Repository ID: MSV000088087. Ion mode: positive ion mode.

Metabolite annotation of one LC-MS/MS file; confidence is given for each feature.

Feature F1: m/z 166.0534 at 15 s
56.0500 : 20 "C3H6N+" | 74.0239 : 100 "C2H4NO2+ (loss of C3H8OS)" | 75.0265 : 24 | 80.0496 : 5 | 84.9598 : 7 | 90.0550 : 9 | 96.0444 : 10 | 102.0550 : 18 "C4H8NO2+ (loss of CH4OS)" | 108.0166 : 29 | 120.0810 : 4 | 137.0121 : 7 | 138.0128 : 6 | 138.0185 : 26 | 139.0095 : 8 | 149.0269 : 16 "C5H9O3S+ (loss of NH3)" | 150.0551 : 11 | 166.0535 : 12 "C5H12NO3S+ precursor"
ID: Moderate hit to Methionine sulfoxide, CS(=O)CCC(N)C(=O)O; C5H11NO3S as [M+H]+. The formula is firmer than the structure.

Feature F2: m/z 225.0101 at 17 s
85.0285 : 6 "C4H5O2+" | 96.0444 : 9 "C5H6NO+" | 119.0014 : 5 "C4H4KN2+" | 130.0502 : 8 | 137.0121 : 30 "C4H6KN2O+ (loss of C3H4OS)" | 146.9963 : 15 "C5H4KN2O+ (loss of C2H6OS)" | 155.0224 : 6 "C4H8KN2O2+ (loss of C3H2S)" | 165.0068 : 100 "C5H6KN2O2+ (loss of C2H4S)" | 166.0074 : 13 | 167.0042 : 9 "C5H8KN2S+ (loss of C2H2O2)" | 183.0175 : 8 | 225.0101 : 5 "C7H10KN2O2S+ precursor"
ID: Ion C7H10KN2O2S+, likely [M+K]+ of C7H10N2O2S; structure open. Class: Benzene and substituted derivatives. (p = 0.99).
Chance of each structure for C7H10N2O2S [M+K]+: Mafenide, NCc1ccc(S(N)(=O)=O)cc1, p=0.33; 5-ethyl-5-methyl-2-sulfanylidene-1,3-diazinane-4,6-dione, CCC1(C)C(=O)NC(=S)NC1=O, p=0.03; other, p=0.64

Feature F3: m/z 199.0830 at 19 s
70.0654 : 7 "C4H8N+" | 87.0441 : 8 "C4H7O2+" | 98.9842 : 17 | 109.0762 : 7 "C6H9N2+ (loss of CH2N2O3)" | 124.0508 : 5 "C5H6N3O+ (loss of C2H5NO2)" | 126.0552 : 21 "C6H8NO2+ (loss of CH3N3O)" | 127.0157 : 11 | 138.0666 : 4 "C6H8N3O+ (loss of CH3NO2)" | 154.0977 : 27 | 156.0650 : 5 | 157.0721 : 41 "C5H9N4O2+ (loss of C2H2O)" | 171.0878 : 9 "C6H11N4O2+ (loss of CO)" | 171.1129 : 5 | 181.0722 : 100 "C7H9N4O2+ (loss of H2O)" | 181.0974 : 7 | 182.0757 : 7 | 182.0820 : 4 | 182.0928 : 28
ID: Ion C7H11N4O3+, likely [M+H]+ of C7H10N4O3; structure open. (p = 0.98).
Chance of each structure for C7H10N4O3 [M+H]+: 5-Acetylamino-6-amino-3-methyluracil, CC(=O)Nc1c(N)[nH]c(=O)n(C)c1=O, p=0.35; 6-Amino-5-formamido-1,3-dimethyluracil, Cn1c(N)c(NC=O)c(=O)n(C)c1=O, p=0.05; other, p=0.60

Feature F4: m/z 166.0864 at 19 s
74.0239 : 6 "C2H4NO2+ (loss of C7H8)" | 75.0266 : 1 | 80.0496 : 1 "C5H6N+ (loss of C4H6O2)" | 84.9598 : 4 | 95.0492 : 5 "C6H7O+ (loss of C3H5NO)" | 96.0444 : 5 "C5H6NO+ (loss of C4H6O)" | 107.0492 : 1 "C7H7O+ (loss of C2H5NO)" | 119.0494 : 5 "C8H7O+ (loss of CH5NO)" | 120.0810 : 2 "C8H10N+ (loss of CH2O2)" | 121.0887 : 2 "C8H11N+•" | 122.0602 : 1 "C7H8NO+ (loss of C2H4O)" | 123.0443 : 17 "C7H7O2+ (loss of C2H5N)" | 124.0476 : 4 | 147.0443 : 3 | 148.0759 : 1 "C9H10NO+ (loss of H2O)" | 150.0551 : 5 "C8H8NO2+ (loss of CH4)" | 151.0629 : 1 | 166.0864 : 100 "C9H12NO2+ precursor"
ID: Ion formula C9H12NO2+; adduct and structure open. (p = 0.99)

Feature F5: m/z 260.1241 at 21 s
70.0654 : 7 "C4H8N+" | 72.0811 : 6 "C4H10N+" | 84.0809 : 19 "C5H10N+" | 86.0965 : 100 "C5H12N+" | 116.0708 : 7 "C5H10NO2+" | 129.1025 : 4 "C6H13N2O+" | 130.0502 : 13 "C5H8NO3+" | 130.0866 : 6 "C6H12NO2+" | 143.1181 : 6 "C7H15N2O+" | 144.0658 : 4 "C6H10NO3+" | 146.0926 : 6 "C5H12N3O2+" | 147.0766 : 15 "C5H11N2O3+" | 148.0607 : 18 "C5H10NO4+" | 197.1290 : 28 | 200.1034 : 5 "C8H14N3O3+ (loss of C2H4O2)" | 241.1182 : 9 | 244.1180 : 10 | 260.1242 : 47 "C10H18N3O5+ precursor"
ID: Ion C10H18N3O5+, likely [M+H]+ of C10H17N3O5; structure open. (p = 0.89)

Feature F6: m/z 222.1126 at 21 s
55.0547 : 37 "C4H7+" | 59.0496 : 6 "C3H7O+" | 83.0493 : 13 "C5H7O+" | 96.0444 : 5 "C5H6NO+" | 101.0598 : 76 "C5H9O2+" | 106.0653 : 6 "C7H8N+" | 108.0445 : 61 "C6H6NO+" | 111.0442 : 6 "C6H7O2+" | 124.0396 : 6 "C6H6NO2+ (loss of C6H10O)" | 124.0760 : 20 "C7H10NO+ (loss of C5H6O2)" | 126.0552 : 100 "C6H8NO2+ (loss of C6H8O)" | 178.0865 : 4 "C10H12NO2+ (loss of C2H4O)" | 208.0972 : 12 "C11H14NO3+ (loss of CH2)"
ID: Ion formula C12H16NO3+; adduct and structure open. (p = 0.97)

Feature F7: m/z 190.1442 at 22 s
55.0547 : 11 "C4H7+" | 72.0811 : 25 "C4H10N+" | 73.0651 : 5 "C4H9O+" | 82.0653 : 6 "C5H8N+" | 84.0445 : 8 "C4H6NO+" | 86.0965 : 8 "C5H12N+" | 90.0914 : 10 "C4H12NO+" | 100.0758 : 10 "C5H10NO+ (loss of C4H10O2)" | 101.0598 : 28 "C5H9O2+ (loss of C4H11NO)" | 102.0551 : 4 "C4H8NO2+ (loss of C5H12O)" | 112.0758 : 7 "C6H10NO+ (loss of C3H10O2)" | 118.0864 : 7 "C5H12NO2+ (loss of C4H8O)" | 130.0502 : 22 | 144.1022 : 5 "C7H14NO2+ (loss of C2H6O)" | 154.1228 : 23 "C9H16NO+ (loss of 2 H2O)" | 172.0969 : 9 | 172.1333 : 22 "C9H18NO2+ (loss of H2O)" | 190.1441 : 100 "C9H20NO3+ precursor"
ID: Ion C9H20NO3+, likely [M+H]+ of C9H19NO3; structure open. (p = 0.98).
Chance of each structure for C9H19NO3 [M+H]+: CC(O)C(C)NCCCCC(=O)O (in silico), p=0.08; 5-(4-hydroxybutylamino)pentanoic acid, O=C(O)CCCCNCCCCO, p=0.07; other, p=0.85

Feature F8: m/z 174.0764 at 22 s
72.0811 : 19 "C4H10N+" | 82.0653 : 11 "C5H8N+ (loss of C2H4O4)" | 84.0445 : 50 "C4H6NO+ (loss of C3H6O3)" | 86.0965 : 13 "C5H12N+ (loss of C2O4)" | 101.0598 : 7 "C5H9O2+ (loss of C2H3NO2)" | 110.0602 : 10 "C6H8NO+ (loss of CH2O2 + H2O)" | 112.0758 : 7 "C6H10NO+ (loss of CH2O3)" | 118.0864 : 13 "C5H12NO2+ (loss of C2O2)" | 128.0709 : 92 "C6H10NO2+ (loss of CH2O2)" | 128.1072 : 7 | 129.1025 : 15 | 130.0502 : 11 "C5H8NO3+ (loss of C2H4O)" | 130.0866 : 15 "C6H12NO2+ (loss of CO2)" | 130.1230 : 13 | 140.1074 : 7 | 156.0657 : 100 "C7H10NO3+ (loss of H2O)" | 157.0690 : 8 | 174.0764 : 32 "C7H12NO4+ precursor"
ID: Ion C7H12NO4+, likely [M+H]+ of C7H11NO4; structure open. (p = 0.89)

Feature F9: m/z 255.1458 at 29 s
70.0654 : 37 "C4H8N+" | 81.0337 : 11 "C5H5O+" | 111.0442 : 20 "C6H7O2+" | 112.0758 : 10 "C6H10NO+" | 138.0553 : 16 "C7H8NO2+" | 146.0925 : 15 "C5H12N3O2+" | 155.0817 : 10 "C7H11N2O2+" | 164.0706 : 15 "C9H10NO2+ (loss of C2H9N3O)" | 167.1180 : 13 "C9H15N2O+ (loss of C2H4N2O2)" | 184.0609 : 13 | 192.0658 : 22 | 195.1133 : 28 "C10H15N2O2+ (loss of CH4N2O)" | 210.0767 : 10 | 237.1233 : 12 | 238.0712 : 19 | 238.1074 : 14 | 238.1184 : 100 "C11H16N3O3+ (loss of NH3)" | 255.1449 : 29 "C11H19N4O3+ precursor"
ID: Ion C11H19N4O3+, likely [M+H]+ of C11H18N4O3; structure open. (p = 0.93)

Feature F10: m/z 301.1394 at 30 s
70.0654 : 19 "C4H8N+" | 84.0445 : 9 "C4H6NO+" | 98.0601 : 16 "C5H8NO+" | 112.0758 : 5 "C6H10NO+" | 116.0707 : 53 "C5H10NO2+" | 128.0708 : 78 "C6H10NO2+" | 129.0741 : 5 | 140.0709 : 33 "C7H10NO2+" | 158.0813 : 10 "C7H12NO3+" | 181.0973 : 7 "C9H13N2O2+" | 209.0923 : 7 "C10H13N2O3+ (loss of C3H8O3)" | 227.1026 : 26 "C10H15N2O4+ (loss of C3H6O2)" | 239.1026 : 16 "C11H15N2O4+ (loss of C2H6O2)" | 283.1288 : 100 "C13H19N2O5+ (loss of H2O)" | 284.1324 : 14 | 301.1393 : 20 "C13H21N2O6+ precursor"
ID: Ion formula C13H21N2O6+; adduct and structure open. (p = 0.98)

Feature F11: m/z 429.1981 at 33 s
70.0654 : 26 "C4H8N+" | 84.0445 : 31 "C4H6NO+" | 98.0602 : 15 "C5H8NO+" | 116.0708 : 100 "C5H10NO2+" | 129.0660 : 13 "C5H9N2O2+" | 140.0710 : 26 "C7H10NO2+" | 158.0811 : 34 "C7H12NO3+" | 185.0924 : 39 "C8H13N2O3+" | 203.1031 : 37 "C8H15N2O4+" | 212.0898 : 13 | 227.1029 : 11 "C10H15N2O4+" | 242.1004 : 11 | 258.1089 : 10 "C10H16N3O5+" | 268.1293 : 12 "C12H18N3O4+" | 296.1241 : 23 "C13H18N3O5+" | 314.1347 : 81 "C13H20N3O6+" | 315.1385 : 15 | 411.1879 : 10 "C18H27N4O7+ (loss of H2O)"
ID: Ion C18H29N4O8+, likely [M+H]+ of C18H28N4O8; structure open. Class: Carboxylic acids and derivatives. (p = 0.97)

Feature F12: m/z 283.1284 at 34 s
55.0547 : 11 "C4H7+" | 70.0655 : 41 "C4H8N+" | 72.0811 : 31 "C4H10N+" | 84.0445 : 14 "C4H6NO+" | 98.0599 : 12 "C5H8NO+" | 101.0597 : 11 "C5H9O2+" | 116.0708 : 36 "C5H10NO2+" | 128.0708 : 53 "C6H10NO2+" | 136.0760 : 17 "C8H10NO+" | 140.0709 : 18 "C7H10NO2+" | 156.0767 : 11 | 182.0812 : 12 "C9H12NO3+" | 208.0607 : 18 "C10H10NO4+ (loss of C3H9NO)" | 227.1028 : 13 "C10H15N2O4+ (loss of C3H4O)" | 239.1026 : 26 "C11H15N2O4+ (loss of C2H4O)" | 250.0710 : 15 | 266.1379 : 12 | 283.1282 : 100 "C13H19N2O5+ precursor"
ID: Ion formula probably C13H19N2O5+. (p = 0.61)

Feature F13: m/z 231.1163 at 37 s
61.0111 : 3 "C2H5S+" | 70.0655 : 37 "C4H8N+" | 71.0688 : 5 | 74.0603 : 20 "C3H8NO+" | 84.0809 : 3 "C5H10N+" | 86.0965 : 13 "C5H12N+" | 89.0420 : 34 "C4H9S+" | 100.0758 : 3 "C5H10NO+" | 116.0708 : 61 "C5H10NO2+" | 117.0740 : 3 | 129.1025 : 3 "C6H13N2O+" | 132.1022 : 5 "C6H14NO2+ (loss of C4H5NS)" | 184.0432 : 4 | 185.0923 : 4 | 186.1129 : 5 | 187.1445 : 4 "C9H19N2O2+ (loss of CS)" | 231.1163 : 100 "C10H19N2O2S+ precursor"
ID: Ion formula probably C10H19N2O2S+. (p = 0.81)

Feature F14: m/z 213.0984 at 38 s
72.0811 : 6 "C4H10N+" | 116.0708 : 11 "C5H10NO2+ (loss of C3H3N3O)" | 119.0163 : 7 | 168.0657 : 4 | 169.0609 : 15 "C7H9N2O3+ (loss of CH4N2)" | 170.0800 : 27 "C6H10N4O2+•" | 185.1037 : 100 "C7H13N4O2+ (loss of CO)" | 186.1071 : 7 | 195.1136 : 5 | 213.0982 : 5 "C8H13N4O3+ precursor"
ID: Ion C8H13N4O3+, likely [M+H]+ of C8H12N4O3; structure open. (p = 0.90).
Chance of each structure for C8H12N4O3 [M+H]+: CN(C=O)c1c(N)n(C)c(=O)n(C)c1=O, p=0.48; other, p=0.52

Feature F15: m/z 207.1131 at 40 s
55.0547 : 2 "C4H7+" | 60.0812 : 2 "C3H10N+" | 81.0337 : 3 "C5H5O+" | 87.0441 : 2 "C4H7O2+" | 101.0598 : 6 "C5H9O2+" | 108.0445 : 5 "C6H6NO+ (loss of C5H9NO)" | 108.0809 : 11 "C7H10N+ (loss of C4H5NO2)" | 119.0163 : 2 | 122.0965 : 3 "C8H12N+ (loss of C3H3NO2)" | 131.0495 : 4 "C9H7O+ (loss of C2H8N2O)" | 136.0759 : 2 "C8H10NO+ (loss of C3H5NO)" | 148.0760 : 3 "C9H10NO+ (loss of C2H5NO)" | 162.0911 : 2 "C10H12NO+ (loss of CH3NO)" | 178.0501 : 3 | 179.1181 : 2 "C10H15N2O+ (loss of CO)" | 181.0970 : 2 "C9H13N2O2+ (loss of C2H2)" | 184.9696 : 2 | 207.1131 : 100 "C11H15N2O2+ precursor"
ID: Ion formula probably C11H15N2O2+. (p = 0.80)

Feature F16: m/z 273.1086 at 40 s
70.0654 : 6 "C4H8N+" | 86.0965 : 43 "C5H12N+" | 98.0965 : 6 "C6H12N+" | 110.0601 : 8 "C6H8NO+" | 111.0443 : 6 "C6H7O2+" | 112.0758 : 7 "C6H10NO+" | 116.0707 : 12 "C5H10NO2+" | 140.0710 : 8 "C7H10NO2+" | 153.0660 : 58 "C7H9N2O2+" | 157.1335 : 7 "C8H17N2O+" | 171.0765 : 100 "C7H11N2O3+" | 172.0802 : 6 | 227.1023 : 23 "C10H15N2O4+ (loss of CH2O2)" | 228.1060 : 6 | 255.0975 : 9 "C11H15N2O5+ (loss of H2O)" | 257.1494 : 7 | 259.0841 : 12 | 273.1084 : 13 "C11H17N2O6+ precursor"
ID: Ion C11H17N2O6+, likely [M+H]+ of C11H16N2O6; structure open. (p = 0.92)

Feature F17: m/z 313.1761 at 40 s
55.0547 : 5 "C4H7+" | 70.0654 : 11 "C4H8N+" | 72.0810 : 4 "C4H10N+" | 84.0809 : 7 "C5H10N+" | 86.0964 : 4 "C5H12N+" | 95.0603 : 8 "C5H7N2+" | 98.0603 : 4 "C5H8NO+" | 101.0600 : 5 "C5H9O2+" | 111.0441 : 3 "C6H7O2+" | 118.0864 : 3 "C5H12NO2+" | 138.0553 : 5 "C7H8NO2+" | 195.1133 : 24 "C10H15N2O2+" | 213.1232 : 4 "C10H17N2O3+" | 236.0916 : 6 "C12H14NO4+ (loss of C3H11NO)" | 278.1024 : 4 | 296.1487 : 6 "C15H22NO5+ (loss of NH3)" | 297.1799 : 4 | 313.1759 : 100 "C15H25N2O5+ precursor"
ID: Ion C15H25N2O5+, likely [M+H]+ of C15H24N2O5; structure open. (p = 0.84)

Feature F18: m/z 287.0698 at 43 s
70.0654 : 9 "C4H8N+" | 98.0601 : 26 "C5H8NO+" | 126.0374 : 7 "C6H8NS+" | 138.0376 : 46 "C7H8NS+" | 156.0479 : 7 "C7H10NOS+" | 173.0925 : 7 "C7H13N2O3+" | 195.0587 : 7 "C9H11N2OS+ (loss of C2H4O4)" | 229.0642 : 27 "C9H13N2O3S+ (loss of C2H2O2)" | 241.0642 : 44 "C10H13N2O3S+ (loss of CH2O2)" | 242.0677 : 5 | 259.0747 : 100 "C10H15N2O4S+ (loss of CO)" | 260.0781 : 10 | 287.0696 : 25 "C11H15N2O5S+ precursor"
ID: Ion C11H15N2O5S+, likely [M+H]+ of C11H14N2O5S; structure open. (p = 0.74)

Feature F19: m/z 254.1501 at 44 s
70.0654 : 9 "C4H8N+" | 81.0336 : 5 "C5H5O+" | 84.0809 : 4 "C5H10N+" | 87.0441 : 5 "C4H7O2+" | 101.0597 : 4 "C5H9O2+" | 127.0393 : 10 "C6H7O3+" | 136.0758 : 4 "C8H10NO+" | 140.0348 : 12 "C6H6NO3+" | 148.1122 : 6 "C10H14N+" | 167.1180 : 7 "C9H15N2O+ (loss of C3H5NO2)" | 192.0657 : 4 | 194.1292 : 13 "C10H16N3O+ (loss of C2H4O2)" | 195.1133 : 100 "C10H15N2O2+ (loss of C2H5NO)" | 196.1166 : 11 | 212.1396 : 11 "C10H18N3O2+ (loss of C2H2O)" | 236.0914 : 6 | 237.1230 : 13 "C12H17N2O3+ (loss of NH3)" | 254.1498 : 30 "C12H20N3O3+ precursor"
ID: Ion C12H20N3O3+, likely [M+H]+ of C12H19N3O3; structure open. (p = 0.89).
Chance of each structure for C12H19N3O3 [M+H]+: CC(=O)NCCCC1NC(=O)C2CCCN2C1=O (in silico), p=0.22; other, p=0.78

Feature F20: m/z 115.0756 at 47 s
69.0702 : 100 "C5H9+ (loss of CH2O2)" | 70.0654 : 11 | 70.0735 : 6 | 71.0294 : 5 | 72.0810 : 5 | 73.0650 : 14 "C4H9O+ (loss of C2H2O)" | 97.0649 : 5 "C6H9O+ (loss of H2O)" | 98.0965 : 5 | 115.0755 : 8 "C6H11O2+ precursor"
ID: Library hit: Gamma-Caprolactone; C6H10O2; [M+H]+; CCC1CCC(=O)O1.

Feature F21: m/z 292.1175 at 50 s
70.0655 : 33 "C4H8N+" | 72.0812 : 9 "C4H10N+" | 81.0337 : 14 "C5H5O+" | 86.0601 : 7 "C4H8NO+" | 87.0440 : 26 "C4H7O2+" | 96.0445 : 13 "C5H6NO+" | 101.0599 : 8 "C5H9O2+" | 114.0552 : 35 "C5H8NO2+" | 116.0709 : 22 "C5H10NO2+" | 120.0811 : 7 "C8H10N+" | 188.0710 : 30 "C11H10NO2+" | 206.0815 : 18 "C11H12NO3+ (loss of C4H6O2)" | 219.1605 : 10 | 247.1448 : 8 | 248.0924 : 7 "C13H14NO4+ (loss of C2H4O)" | 274.1074 : 12 "C15H16NO4+ (loss of H2O)" | 275.1392 : 8 | 292.1170 : 100 "C15H18NO5+ precursor"
ID: Ion formula probably C15H18NO5+. (p = 0.61)

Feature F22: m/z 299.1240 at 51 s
70.0655 : 12 "C4H8N+" | 86.0966 : 10 "C5H12N+" | 87.0441 : 16 "C4H7O2+" | 178.0865 : 30 "C10H12NO2+" | 187.1080 : 11 "C8H15N2O3+" | 194.0817 : 44 "C10H12NO3+" | 196.0974 : 10 "C10H14NO3+" | 203.0821 : 8 "C11H11N2O2+ (loss of C2H8O4)" | 204.0659 : 10 "C11H10NO3+ (loss of C2H9NO3)" | 221.0921 : 40 "C11H13N2O3+ (loss of C2H6O3)" | 222.0761 : 100 "C11H12NO4+ (loss of C2H7NO2)" | 223.0795 : 11 | 236.0920 : 24 "C12H14NO4+ (loss of CH5NO2)" | 239.1027 : 37 "C11H15N2O4+ (loss of C2H4O2)" | 246.0761 : 36 "C13H12NO4+ (loss of 2 H2O + NH3)" | 264.0867 : 96 "C13H14NO5+ (loss of H2O + NH3)" | 264.1343 : 13 | 265.0897 : 14
ID: Ion formula probably C13H19N2O6+. (p = 0.74).
Chance of each structure for C13H15NO6 [M+NH4]+: O=C(O)CCc1cc(O)c2n(c1=O)C(C(=O)O)CCC2, p=0.16; other, p=0.84

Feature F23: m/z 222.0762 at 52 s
55.0547 : 8 "C4H7+" | 84.0445 : 15 "C4H6NO+" | 101.0597 : 13 "C5H9O2+" | 109.0286 : 41 "C6H5O2+" | 110.0602 : 8 "C6H8NO+" | 120.0810 : 30 "C8H10N+" | 122.0603 : 10 "C7H8NO+" | 122.0967 : 19 "C8H12N+ (loss of C3O4)" | 134.0605 : 9 "C8H8NO+ (loss of C3H4O3)" | 148.0759 : 32 "C9H10NO+ (loss of C2H2O3)" | 155.9750 : 12 | 166.0865 : 23 "C9H12NO2+ (loss of C2O2)" | 176.0709 : 67 "C10H10NO2+ (loss of CH2O2)" | 177.0744 : 11 | 177.1027 : 9 | 194.0817 : 24 "C10H12NO3+ (loss of CO)" | 200.9727 : 11 | 222.0762 : 100 "C11H12NO4+ precursor"
ID: Ion formula C11H12NO4+; adduct and structure open. (p = 1.00)

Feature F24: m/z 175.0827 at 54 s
55.9349 : 10 | 61.0401 : 100 | 75.0556 : 10 "C2H7N2O+" | 87.0190 : 18 "C2H3N2O2+ (loss of C3H8N2O)" | 88.9685 : 6 | 97.0078 : 9 | 97.0650 : 6 | 100.0757 : 15 | 106.9921 : 15 | 118.0612 : 98 "C3H8N3O2+ (loss of C2H3NO)" | 125.0028 : 24 | 128.9510 : 30 | 130.0654 : 6 | 135.9458 : 11 | 146.9615 : 16 | 153.9562 : 7 | 158.0029 : 9 | 158.9614 : 5
ID: Ion C5H11N4O3+, likely [M+H]+ of C5H10N4O3; structure open. (p = 0.97).
Chance of each structure for C5H10N4O3 [M+H]+: 1,3-bis(methylcarbamoyl)urea, CNC(=O)NC(=O)NC(=O)NC, p=0.32; other, p=0.68

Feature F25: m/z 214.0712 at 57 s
70.0654 : 8 "C4H8N+" | 72.0811 : 8 | 86.0600 : 6 "C4H8NO+" | 88.0393 : 7 "C3H6NO2+" | 88.0757 : 14 | 96.0444 : 7 "C5H6NO+" | 121.0650 : 18 "C8H9O+ (loss of CH3NO4)" | 125.0235 : 100 "C6H5O3+ (loss of C3H7NO2)" | 142.0502 : 7 "C6H8NO3+ (loss of C3H4O2)" | 142.1229 : 18 | 144.1020 : 6 | 168.0657 : 39 "C8H10NO3+ (loss of CH2O2)" | 168.1021 : 7 | 169.0862 : 8 | 196.0607 : 16 "C9H10NO4+ (loss of H2O)" | 196.0975 : 9 | 198.0225 : 7 | 198.1127 : 11
ID: Ion C9H12NO5+, likely [M+H]+ of C9H11NO5; structure open. Class: Carboxylic acids and derivatives. (p = 0.94).
Chance of each structure for C9H11NO5 [M+H]+: CC(NC(=O)c1ccc(CO)o1)C(=O)O (in silico), p=0.11; other, p=0.89

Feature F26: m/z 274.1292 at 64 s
70.0655 : 8 "C4H8N+" | 72.0810 : 11 "C4H10N+" | 83.0492 : 8 "C5H7O+" | 86.0966 : 17 "C5H12N+" | 100.0757 : 11 "C5H10NO+" | 101.0598 : 30 "C5H9O2+" | 114.0553 : 14 "C5H8NO2+" | 120.0807 : 8 "C8H10N+" | 128.0708 : 10 "C6H10NO2+" | 129.1024 : 11 | 156.0657 : 12 "C7H10NO3+" | 156.1020 : 10 "C8H14NO2+" | 196.0968 : 13 "C10H14NO3+ (loss of C2H6O3)" | 211.1078 : 8 | 238.1072 : 16 "C12H16NO4+ (loss of 2 H2O)" | 256.1180 : 56 "C12H18NO5+ (loss of H2O)" | 257.1134 : 9 | 274.1287 : 100 "C12H20NO6+ precursor"
ID: Ion formula C12H20NO6+; adduct and structure open. (p = 0.99)

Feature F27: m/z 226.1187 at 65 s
55.0548 : 7 "C4H7+" | 84.0810 : 5 "C5H10N+" | 86.0965 : 5 "C5H12N+" | 87.0441 : 10 "C4H7O2+" | 90.9766 : 17 | 101.0598 : 12 "C5H9O2+" | 114.0916 : 34 "C6H12NO+" | 126.0552 : 22 "C6H8NO2+" | 136.0760 : 4 "C8H10NO+ (loss of C2H6N2O2)" | 140.0822 : 16 "C6H10N3O+ (loss of C4H6O2)" | 180.0657 : 4 "C9H10NO3+ (loss of CH6N2)" | 190.0979 : 5 "C10H12N3O+ (loss of 2 H2O)" | 207.1130 : 6 | 208.1084 : 100 "C10H14N3O2+ (loss of H2O)" | 209.1119 : 12 | 210.1131 : 6 | 226.1188 : 88 "C10H16N3O3+ precursor"
ID: Ion C10H16N3O3+, likely [M+H]+ of C10H15N3O3; structure open. (p = 0.90)

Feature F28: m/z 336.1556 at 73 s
70.0654 : 5 "C4H8N+" | 72.0810 : 5 "C4H10N+" | 91.8892 : 5 | 148.0759 : 5 "C9H10NO+" | 154.9126 : 4 | 230.1286 : 6 "C13H16N3O+" | 246.1235 : 23 "C13H16N3O2+ (loss of C3H6O3)" | 258.1237 : 43 "C14H16N3O2+ (loss of C2H6O3)" | 259.1283 : 5 | 272.1393 : 6 "C15H18N3O2+ (loss of CH2O2 + H2O)" | 276.1344 : 100 "C14H18N3O3+ (loss of C2H4O2)" | 277.1378 : 16 | 282.1244 : 6 "C16H16N3O2+ (loss of 3 H2O)" | 300.1347 : 21 "C16H18N3O3+ (loss of 2 H2O)" | 317.1508 : 10 | 318.1438 : 17 | 319.1472 : 7 | 336.1559 : 14 "C16H22N3O5+ precursor"
ID: Ion C16H22N3O5+, likely [M+H]+ of C16H21N3O5; structure open. (p = 0.93)

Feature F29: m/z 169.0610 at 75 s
81.0700 : 5 "C6H9+ (loss of CN2O3)" | 109.0649 : 12 | 111.0443 : 4 "C6H7O2+ (loss of CH2N2O)" | 123.0807 : 5 | 124.0760 : 5 | 152.0344 : 100 "C7H6NO3+ (loss of NH3)" | 153.0377 : 8
ID: Ion C7H9N2O3+, likely [M+H]+ of C7H8N2O3; structure open. (p = 0.71)
